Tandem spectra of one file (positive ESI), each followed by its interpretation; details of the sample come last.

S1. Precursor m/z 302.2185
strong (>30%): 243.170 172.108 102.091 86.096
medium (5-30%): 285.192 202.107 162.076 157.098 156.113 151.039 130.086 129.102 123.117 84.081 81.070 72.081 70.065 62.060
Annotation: Unassigned. tR 0.5 min.

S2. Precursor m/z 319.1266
strong (>30%): 319.126 [C14H20N2NaO5+ (precursor)] 301.115 [C14H18N2NaO4+ loss of H2O]
medium (5-30%): 257.127 [C13H18N2NaO2+ loss of CH2O3] 232.094 [C11H15NNaO3+ loss of C3H5NO2] 231.110 [C11H16N2NaO2+ loss of C3H4O3] 176.107 [C11H14NO+ loss of C3H6NNaO4] 84.081 [C5H10N+] 70.066 [C4H8N+]
weak (<5%): 301.143 277.116 [C12H18N2NaO4+ loss of C2H2O] 213.100 [C11H14N2NaO+ loss of C3H6O4] 163.112 [C11H15O+ loss of C3H5N2NaO4] 116.017 86.096 [C5H12N+]
Annotation: C14H20N2NaO5+; most likely C14H20N2O5 as [M+Na]+. No structure assigned. Estimated probability 0.92. tR 2.5 min.
Ranked candidates for C14H20N2O5 [M+Na]+: CC(=O)NC(CCCCn1c(C=O)ccc1CO)C(=O)O (in silico) (0.20); CC=CC1CC(C(=O)O)N2C(=O)CC(O)C(NC(C)=O)C12 (0.07); something else (0.73)

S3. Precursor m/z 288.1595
strong (>30%): 288.159 [C17H22NO3+ (precursor)] 147.044 [C9H7O2+ coumaroyl acylium] 142.123 [C8H16NO+ (piece *OCC1CCN2CCCC12)]
medium (5-30%): 124.112 [C8H14N+ (piece *CC1CCN2CCCC12)]
weak (<5%): 119.049 [C8H7O+ (piece *C=Cc1ccc(O)cc1)] 70.066 [C4H8N+ pyrrolinium (proline/pyrrolidine immonium)]
Annotation: Level 2: Thesinine | C17H21NO3 | [M+H]+ | O=C(C=Cc1ccc(O)cc1)OCC1CCN2CCCC12. tR 3.0 min.

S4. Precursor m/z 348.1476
strong (>30%): 348.148 [C15H26NO6S+ (precursor)] 312.127 [C15H22NO4S+ loss of 2 H2O] 266.121 [C14H20NO2S+ loss of CH6O4] 227.128 [C12H19O4+ loss of C3H7NO2S] 191.106 [C12H15O2+ loss of C3H11NO4S] 163.111 [C11H15O+ loss of C4H11NO5S] 122.027 [C3H8NO2S+] 120.011 [C3H6NO2S+]
medium (5-30%): 330.137 [C15H24NO5S+ loss of H2O] 302.142 [C14H24NO4S+ loss of CH2O2] 284.131 [C14H22NO3S+ loss of CH2O2 + H2O] 209.117 [C12H17O3+ loss of C3H9NO3S] 173.096 [C12H13O+ loss of C3H13NO5S] 149.096 [C10H13O+ loss of C5H13NO5S] 145.101 [C11H13+] 121.101 107.049 [C7H7O+] 76.022 [C2H6NS+]
Annotation: C15H26NO6S+; most likely C15H25NO6S as [M+H]+. No structure assigned. Estimated probability 0.87. tR 3.0 min.
Ranked candidates for C15H25NO6S [M+H]+: NC(CSC(C=CCCCCCCC(=O)O)CC(=O)O)C(=O)O (in silico) (0.06); NC(CSC1CC(=O)OC1CCCCCCCC(=O)O)C(=O)O (in silico) (0.04); something else (0.90)

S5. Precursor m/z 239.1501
strong (>30%): 239.150 [C11H19N4O2+ (precursor)] 221.140 161.107 [C10H13N2+ loss of CH6N2O2] 134.096 [C9H12N+ loss of C2H7N3O2]
medium (5-30%): 221.078 204.113 [C11H14N3O+ loss of H2O + NH3] 179.118 [C10H15N2O+ loss of CH4N2O] 162.092 [C10H12NO+ loss of CH7N3O] 119.061 [C7H7N2+ loss of C4H12N2O2] 89.060
weak (<5%): 95.086 70.066
Annotation: The ion is C11H19N4O2+. Estimated probability 0.93. tR 1.1 min.

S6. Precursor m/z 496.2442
strong (>30%): 496.244 [C27H34N3O6+ (precursor)] 408.144 [C23H22NO6+ loss of C4H12N2]
medium (5-30%): 479.218 [C27H31N2O6+ loss of NH3] 478.234 [C27H32N3O5+ loss of H2O] 351.086 [C20H15O6+ loss of C7H19N3] 325.107 [C19H17O5+ loss of C8H17N3O] 175.039 [C10H7O3+] 149.060 [C9H9O2+]
weak (<5%): 425.169 407.159 [C23H23N2O5+ loss of C4H11NO] 382.163 350.103 [C20H16NO5+ loss of C7H18N2O] 268.073 232.096 [C13H14NO3+] 191.034 [C10H7O4+] 147.044 [C9H7O2+] 121.064 [C8H9O+] 72.081 [C4H10N+]
Annotation: C27H34N3O6+; most likely C27H33N3O6 as [M+H]+. No structure assigned. Estimated probability 0.98. tR 3.0 min.
Ranked candidates for C27H33N3O6 [M+H]+: COc1ccc2cc1Oc1cc(cc(OC)c1O)C=CC(=O)NCCCCNCCCNC(=O)C=C2 (0.07); COc1cc2ccc1Oc1cc(cc(OC)c1O)C=CC(=O)NCCCCNCCCNC(=O)C=C2 (in silico) (0.05); COc1c2ccc(c1OC)Oc1cc(ccc1O)C=CC(=O)NCCCNCCCCNC(=O)C=C2 (0.04); something else (0.84)

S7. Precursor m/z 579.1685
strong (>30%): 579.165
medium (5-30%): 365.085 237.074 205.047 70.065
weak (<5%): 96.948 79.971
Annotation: No confident match or formula. tR 2.6 min.

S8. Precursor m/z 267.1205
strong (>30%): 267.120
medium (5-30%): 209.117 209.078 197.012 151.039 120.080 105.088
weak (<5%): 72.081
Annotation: Unknown. tR 1.9 min.

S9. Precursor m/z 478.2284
strong (>30%): 149.096 [C10H13O+] 149.060 [C9H9O2+] 133.050 [C5H9O4+] 115.039 [C5H7O3+] 107.049 [C7H7O+] 97.028 [C5H5O2+] 87.044 [C4H7O2+] 85.028 [C4H5O2+] 69.034 [C4H5O+]
medium (5-30%): 245.117 [C15H17O3+] 223.086 222.085 221.080 [C12H13O4+] 215.107 [C14H15O2+] 203.070 [C12H11O3+] 191.106 [C12H15O2+] 173.096 [C12H13O+] 150.076 [C5H12NO4+]
Annotation: The ion is C21H36NO11+. Class: Fatty Acyls. Estimated probability 1.00. tR 2.7 min.

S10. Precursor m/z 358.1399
strong (>30%): 238.119 [C11H16N3O3+ loss of C7H4O2] 175.087 [C10H11N2O+ loss of C8H9NO4] 121.028 [C7H5O2+]
medium (5-30%): 358.140 [C18H20N3O5+ (precursor)] 106.029 [C6H4NO+]
weak (<5%): 192.113
Annotation: C18H20N3O5+; most likely C18H19N3O5 as [M+H]+. No structure assigned. Class: Carboxylic acids and derivatives. Estimated probability 1.00. tR 1.9 min.

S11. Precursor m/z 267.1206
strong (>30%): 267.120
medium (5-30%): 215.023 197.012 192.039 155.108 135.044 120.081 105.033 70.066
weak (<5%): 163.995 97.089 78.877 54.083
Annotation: No annotation. tR 1.5 min.

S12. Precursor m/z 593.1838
strong (>30%): 593.182 [C26H34NaO14+ (precursor)]
medium (5-30%): 365.084 [C15H18NaO9+] 359.129 [C23H19O4+] 295.854 251.089 [C11H16NaO5+] 250.081 [C11H15NaO5+•] 189.052 [C9H10NaO3+] 186.842 147.028 [C5H7O5+] 137.060 [C8H9O2+]
Annotation: C26H34NaO14+; most likely C26H34O14 as [M+Na]+. No structure assigned. Estimated probability 0.96. tR 2.8 min.
Ranked candidates for C26H34O14 [M+Na]+: COc1cc(C(=O)OCC2OC(Oc3c(OC)cc(CC(O)CO)cc3OC)C(O)C(O)C2O)cc(OC)c1O (in silico) (0.19); something else (0.81)

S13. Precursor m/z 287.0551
strong (>30%): 269.044 [C15H9O5+ loss of H2O] 215.070 [C13H11O3+ loss of C2O3]
medium (5-30%): 287.055 [C15H11O6+ (precursor)] 269.186 243.065 [C14H11O4+ loss of CO2] 241.050 [C14H9O4+ loss of CH2O2] 225.055 [C14H9O3+ loss of CH2O3] 213.055 [C13H9O3+ loss of C2H2O3] 197.060 [C13H9O2+ loss of C2H2O4]
weak (<5%): 269.136 227.106 149.023 70.065 68.997
Annotation: The ion is C15H11O6+. Estimated probability 1.00. tR 3.3 min.

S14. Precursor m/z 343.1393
strong (>30%): 175.086 [C10H11N2O+ loss of C7H8N2O3] 106.029 [C6H4NO+]
medium (5-30%): 343.138 [C17H19N4O4+ (precursor)] 124.039 [C6H6NO2+] 70.065 [C4H8N+]
weak (<5%): 78.034 [C5H4N+]
Annotation: C17H19N4O4+; most likely C17H18N4O4 as [M+H]+. No structure assigned. Estimated probability 0.90. tR 0.6 min.
Ranked candidates for C17H18N4O4 [M+H]+: 2,5-bis(pyridine-3-carbonylamino)pentanoic acid, O=C(NCCCC(NC(=O)c1cccnc1)C(=O)O)c1cccnc1 (0.53); something else (0.47)

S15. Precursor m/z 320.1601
strong (>30%): 83.049 [C5H7O+]
medium (5-30%): 320.158 [C16H22N3O4+ (precursor)] 238.119 [C11H16N3O3+ loss of C5H6O] 220.108 [C11H14N3O2+ loss of C5H8O2] 202.098 [C11H12N3O+ loss of C5H10O3] 174.103 [C10H12N3+ loss of C6H10O4] 146.118 [C7H16NO2+ loss of C9H6N2O2] 86.097 [C5H12N+] 70.065 [C4H8N+] 55.055 [C4H7+]
weak (<5%): 221.092 152.107 106.029 [C6H4NO+] 59.050 [C3H7O+]
Annotation: Ion formula probably C16H22N3O4+. Estimated probability 0.66. tR 2.4 min.

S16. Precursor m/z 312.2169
strong (>30%): 312.218 [C17H30NO4+ (precursor)] 253.143 [C14H21O4+ loss of C3H9N]
medium (5-30%): 274.988 191.106 173.096 165.091 [C10H13O2+ loss of C7H17NO2] 163.112 [C11H15O+ loss of C6H15NO3] 149.096 [C10H13O+ loss of C7H17NO3] 147.080 [C10H11O+ loss of C7H19NO3] 145.101 [C11H13+ loss of C6H17NO4] 135.080 [C9H11O+ loss of C8H19NO3] 119.085 [C9H11+ loss of C8H19NO4] 83.049 [C5H7O+] 73.028 [C3H5O2+]
weak (<5%): 192.073 130.931
Annotation: C17H30NO4+; most likely C17H30NO4 as [M]+. No structure assigned. Estimated probability 0.94. tR 2.0 min.
Ranked candidates for C17H30NO4 [M]+: C[N+](C)(C)CCOC(=O)CC1CCC(=O)C1CC=CCCO (in silico) (0.11); something else (0.89)

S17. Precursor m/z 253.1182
strong (>30%): 190.086 [C11H12NO2+ loss of CH5NO2] 133.097 [C5H13N2O2+ loss of C7H4O2] 121.028 [C7H5O2+ loss of C5H12N2O2] 116.071 [C5H10NO2+ loss of C7H7NO2] 70.065 [C4H8N+ loss of C8H9NO4]
medium (5-30%): 253.122 115.087 [C5H11N2O+ loss of C7H6O3]
weak (<5%): 236.094 207.114 156.077 110.071
Annotation: C12H17N2O4+; most likely C12H16N2O4 as [M+H]+. No structure assigned. Estimated probability 0.99. tR 1.7 min.
Ranked candidates for C12H16N2O4 [M+H]+: NC(CCCNC(=O)c1ccccc1O)C(=O)O (in silico) (0.22); something else (0.78)

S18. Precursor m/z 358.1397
strong (>30%): 358.139 [C18H20N3O5+ (precursor)] 238.118 [C11H16N3O3+ loss of C7H4O2] 220.108 [C11H14N3O2+ loss of C7H6O3] 202.097 [C11H12N3O+ loss of C7H8O4] 121.028 [C7H5O2+] 70.065 [C4H8N+]
medium (5-30%): 221.092 [C11H13N2O3+ loss of C7H7NO2] 190.086 [C11H12NO2+ loss of C7H8N2O3] 175.086 [C10H11N2O+ loss of C8H9NO4] 174.103 [C10H12N3+ loss of C8H8O5] 124.039 [C6H6NO2+] 123.055 [C6H7N2O+] 106.029 [C6H4NO+] 86.096 [C5H12N+]
weak (<5%): 286.110
Annotation: C18H20N3O5+; most likely C18H19N3O5 as [M+H]+. No structure assigned. Class: Carboxylic acids and derivatives. Estimated probability 0.99. tR 3.1 min.

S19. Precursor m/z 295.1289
strong (>30%): 190.086 [C11H12NO2+ loss of C3H7NO3] 175.108 [C7H15N2O3+ loss of C7H4O2] 157.097 [C7H13N2O2+ loss of C7H6O3] 121.028 [C7H5O2+ loss of C7H14N2O3] 115.087 [C5H11N2O+ loss of C9H8O4] 70.065 [C4H8N+]
medium (5-30%): 295.128 [C14H19N2O5+ (precursor)] 253.118 [C12H17N2O4+ loss of C2H2O] 158.081 [C7H12NO3+ loss of C7H7NO2] 151.039 [C8H7O3+ loss of C6H12N2O2] 139.087 [C7H11N2O+ loss of C7H8O4] 133.097 [C5H13N2O2+ loss of C9H6O3] 116.070 [C5H10NO2+ loss of C9H9NO3]
weak (<5%): 209.117 112.076 81.034
Annotation: C14H19N2O5+; most likely C14H18N2O5 as [M+H]+. No structure assigned. Class: Carboxylic acids and derivatives. Estimated probability 1.00. tR 3.0 min.
Ranked candidates for C14H18N2O5 [M+H]+: CC(=O)NC(CCCNC(=O)c1ccccc1O)C(=O)O (in silico) (0.21); something else (0.79)

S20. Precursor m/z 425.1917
strong (>30%): 389.171 [C20H25N2O6+ loss of 2 H2O] 341.150 [C19H21N2O4+ loss of CH8O4] 264.123 [C14H18NO4+ loss of C6H11NO4] 116.071 [C5H10NO2+]
medium (5-30%): 407.182 [C20H27N2O7+ loss of H2O] 371.159 263.139 [C14H19N2O3+ loss of C6H10O5] 247.120 246.112 [C14H16NO3+ loss of C6H13NO5] 244.097 [C14H14NO3+ loss of C6H15NO5] 242.102 [C11H16NO5+ loss of C9H13NO3] 228.102 [C14H14NO2+ loss of C6H15NO6] 198.091 [C13H12NO+] 171.080 [C12H11O+] 162.092 [C10H12NO+] 120.081 [C8H10N+] 114.055 [C5H8NO2+] 70.066 [C4H8N+]
Annotation: C20H29N2O8+; most likely C20H28N2O8 as [M+H]+. No structure assigned. Class: Carboxylic acids and derivatives. Estimated probability 0.95. tR 2.4 min.
Ranked candidates for C20H28N2O8 [M+H]+: O=C(CNC(Cc1ccccc1)C(=O)N1CCCC1C(=O)O)C(O)C(O)C(O)CO (in silico) (0.13); O=C(O)C1CCCN1C(=O)C(Cc1ccccc1)NCC1(O)OC(CO)C(O)C1O (in silico) (0.04); something else (0.83)

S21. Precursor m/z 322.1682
strong (>30%): 322.171 [C14H28NO5S+ (precursor)] 183.138 [C11H19O2+ loss of C3H9NO3S] 165.128 [C11H17O+ loss of C3H11NO4S] 147.117 [C11H15+ loss of C3H13NO5S] 123.117 [C9H15+ loss of C5H13NO5S] 85.065 [C5H9O+] 81.070 [C6H9+] 71.049 [C4H7O+]
medium (5-30%): 305.141 [C14H25O5S+ loss of NH3] 304.158 [C14H26NO4S+ loss of H2O] 215.109 [C11H19O2S+ loss of C3H9NO3] 122.027 [C3H8NO2S+] 121.101 119.086 [C9H11+] 105.070 [C8H9+] 102.092 [C5H12NO+] 99.081 [C6H11O+] 95.085 [C7H11+]
Annotation: C14H28NO5S+; most likely C14H27NO5S as [M+H]+. No structure assigned. Estimated probability 0.98. tR 2.9 min.

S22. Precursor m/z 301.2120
strong (>30%): 301.212 [C15H29N2O4+ (precursor)] 196.169 [C12H22NO+ loss of C3H7NO3] 84.081 [C5H10N+]
medium (5-30%): 283.107 259.201 [C13H27N2O3+ loss of C2H2O] 241.191 [C13H25N2O2+ loss of C2H4O2] 142.123 130.086 [C6H12NO2+ loss of C9H17NO2] 126.091 [C7H12NO+ loss of C8H17NO3]
weak (<5%): 283.203 227.089 213.100 195.185 189.123 172.097 [C8H14NO3+ loss of C7H15NO] 130.123 129.102 86.096 [C5H12N+]
Annotation: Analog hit: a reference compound | CCCNCCCCC(NC(C)=O)C(=O)O | [M+H]+ | delta +70.0419 | +C4H6O. Likely C15H28N2O4, observed as [M+H]+. The scaffold is a hypothesis. tR 2.4 min.

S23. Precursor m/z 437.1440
strong (>30%): 107.049 [C7H7O+]
medium (5-30%): 299.091 [C17H15O5+ loss of C4H10O5] 295.098 281.081 271.096 [C16H15O4+ loss of C5H10O6] 253.086 [C16H13O3+ loss of C5H12O7] 177.054 [C10H9O3+] 147.044 [C9H7O2+] 120.081 119.049 [C8H7O+]
weak (<5%): 317.104 295.357 269.080 135.043 70.065
Annotation: C21H25O10+; most likely C21H24O10 as [M+H]+. No structure assigned. Class: Linear 1,3-diarylpropanoids. Estimated probability 0.97. tR 2.5 min.

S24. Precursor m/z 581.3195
strong (>30%): 581.318 [C29H41N8O5+ (precursor)] 321.076 [C19H13O5+] 295.097 [C18H15O4+] 114.102 [C5H12N3+]
medium (5-30%): 564.292 [C29H38N7O5+ loss of NH3] 539.298 [C28H39N6O5+ loss of CH2N2] 451.197 [C24H27N4O5+ loss of C5H14N4] 425.216 383.190 293.080 [C18H13O4+] 277.086 [C18H13O3+] 263.071 [C17H11O3+] 157.108 [C6H13N4O+] 131.129 [C5H15N4+] 115.087 [C5H11N2O+] 98.060 [C5H8NO+] 72.081 [C4H10N+] 70.065 [C4H8N+]
Annotation: C29H41N8O5+; most likely C29H40N8O5 as [M+H]+. No structure assigned. Class: 2-arylbenzofuran flavonoids. Estimated probability 0.98. tR 2.6 min.
Ranked candidates for C29H40N8O5 [M+H]+: Hordatine B, COc1cc(C=CC(=O)NCCCCNC(=N)N)cc2c1OC(c1ccc(O)cc1)C2C(=O)NCCCCNC(=N)N (0.46); COc1cc(C2Oc3ccc(C=CC(=O)NCCCCNC(=N)N)cc3C2C(=O)NCCCCNC(=N)N)ccc1O (in silico) (0.04); something else (0.50)

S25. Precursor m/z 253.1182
strong (>30%): 253.121 [C12H17N2O4+ (precursor)] 190.086 [C11H12NO2+ loss of CH5NO2] 133.097 [C5H13N2O2+ loss of C7H4O2] 121.028 [C7H5O2+ loss of C5H12N2O2] 116.071 [C5H10NO2+ loss of C7H7NO2] 70.065 [C4H8N+ loss of C8H9NO4]
medium (5-30%): 138.055 [C7H8NO2+ loss of C5H9NO2] 115.087 [C5H11N2O+ loss of C7H6O3]
weak (<5%): 207.113 [C11H15N2O2+ loss of CH2O2] 156.077 110.071
Annotation: The ion is C12H17N2O4+. Class: Carboxylic acids and derivatives. Estimated probability 1.00. tR 1.3 min.

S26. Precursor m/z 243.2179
strong (>30%): 243.218 [C12H27N4O+ (precursor)] 170.154 [C10H20NO+ loss of C2H7N3]
medium (5-30%): 226.191 [C12H24N3O+ loss of NH3] 212.176 [C11H22N3O+ loss of CH5N] 187.180 [C10H23N2O+ loss of C2H4N2] 169.170 [C10H21N2+ loss of C2H6N2O] 129.102 [C6H13N2O+ loss of C6H14N2] 114.103 [C5H12N3+ loss of C7H15NO] 99.080 [C6H11O+ loss of C6H16N4] 72.081 [C4H10N+ loss of C8H17N3O]
weak (<5%): 129.074 128.118 [C6H14N3+ loss of C6H13NO] 128.107 128.070 115.087 [C5H11N2O+ loss of C7H16N2] 112.112 [C7H14N+ loss of C5H13N3O]
Annotation: C12H27N4O+; most likely C12H26N4O as [M+H]+. No structure assigned. Estimated probability 0.80. tR 2.7 min.

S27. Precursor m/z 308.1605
strong (>30%): 238.118 [C11H16N3O3+ loss of C4H6O] 175.087 [C10H11N2O+ loss of C5H11NO3] 140.107 [C8H14NO+ loss of C7H8N2O3] 106.029 [C6H4NO+] 70.065 [C4H8N+]
medium (5-30%): 308.160 [C15H22N3O4+ (precursor)] 290.149 220.108 [C11H14N3O2+ loss of C4H8O2] 202.097 [C11H12N3O+ loss of C4H10O3] 174.103 [C10H12N3+ loss of C5H10O4] 116.071 [C5H10NO2+ loss of C10H12N2O2]
weak (<5%): 221.092 124.039 [C6H6NO2+ loss of C9H16N2O2] 123.876 75.060 74.964 71.049 [C4H7O+]
Annotation: C15H22N3O4+; most likely C15H21N3O4 as [M+H]+. No structure assigned. Class: Carboxylic acids and derivatives. Estimated probability 0.90. tR 1.4 min.

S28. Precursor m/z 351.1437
strong (>30%): 197.081 [C10H13O4+ loss of C8H10O3] 191.070 [C11H11O3+ loss of C7H12O4] 167.070 [C9H11O3+ loss of C9H12O4] 123.044 [C7H7O2+]
medium (5-30%): 351.145 [C18H23O7+ (precursor)] 293.172 223.096 [C12H15O4+ loss of C6H8O3] 221.081 [C12H13O4+ loss of C6H10O3] 192.078 182.057 176.046 163.075 [C10H11O2+ loss of C8H12O5] 149.060 [C9H9O2+] 137.060 [C8H9O2+] 127.039 [C6H7O3+] 121.065 [C8H9O+] 107.049 [C7H7O+]
weak (<5%): 333.167
Annotation: C18H23O7+; most likely C18H22O7 as [M+H]+. No structure assigned. Estimated probability 0.88. tR 3.4 min.

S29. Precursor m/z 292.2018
strong (>30%): 292.202 [C16H26N3O2+ (precursor)] 204.102 [C12H14NO2+ loss of C4H12N2] 147.044 [C9H7O2+ loss of C7H19N3] 72.081 [C4H10N+]
medium (5-30%): 275.174 [C16H23N2O2+ loss of NH3] 244.098 218.117 [C13H16NO2+ loss of C3H10N2] 172.145 [C8H18N3O+ loss of C8H8O] 157.134 [C8H17N2O+ loss of C8H9NO] 155.118 [C8H15N2O+ loss of C8H11NO] 136.076 [C8H10NO+ loss of C8H16N2O] 114.091 [C6H12NO+ loss of C10H14N2O] 112.112 [C7H14N+ loss of C9H12N2O2] 107.049 [C7H7O+ loss of C9H19N3O] 97.029 [C5H5O2+ loss of C11H21N3] 91.054 [C7H7+] 84.081 [C5H10N+] 70.065 [C4H8N+]
Annotation: Ion formula probably C16H26N3O2+. Estimated probability 0.81. tR 0.5 min.

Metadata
Source given for the study: environmental samples
MS platform: Q Exactive
Preparation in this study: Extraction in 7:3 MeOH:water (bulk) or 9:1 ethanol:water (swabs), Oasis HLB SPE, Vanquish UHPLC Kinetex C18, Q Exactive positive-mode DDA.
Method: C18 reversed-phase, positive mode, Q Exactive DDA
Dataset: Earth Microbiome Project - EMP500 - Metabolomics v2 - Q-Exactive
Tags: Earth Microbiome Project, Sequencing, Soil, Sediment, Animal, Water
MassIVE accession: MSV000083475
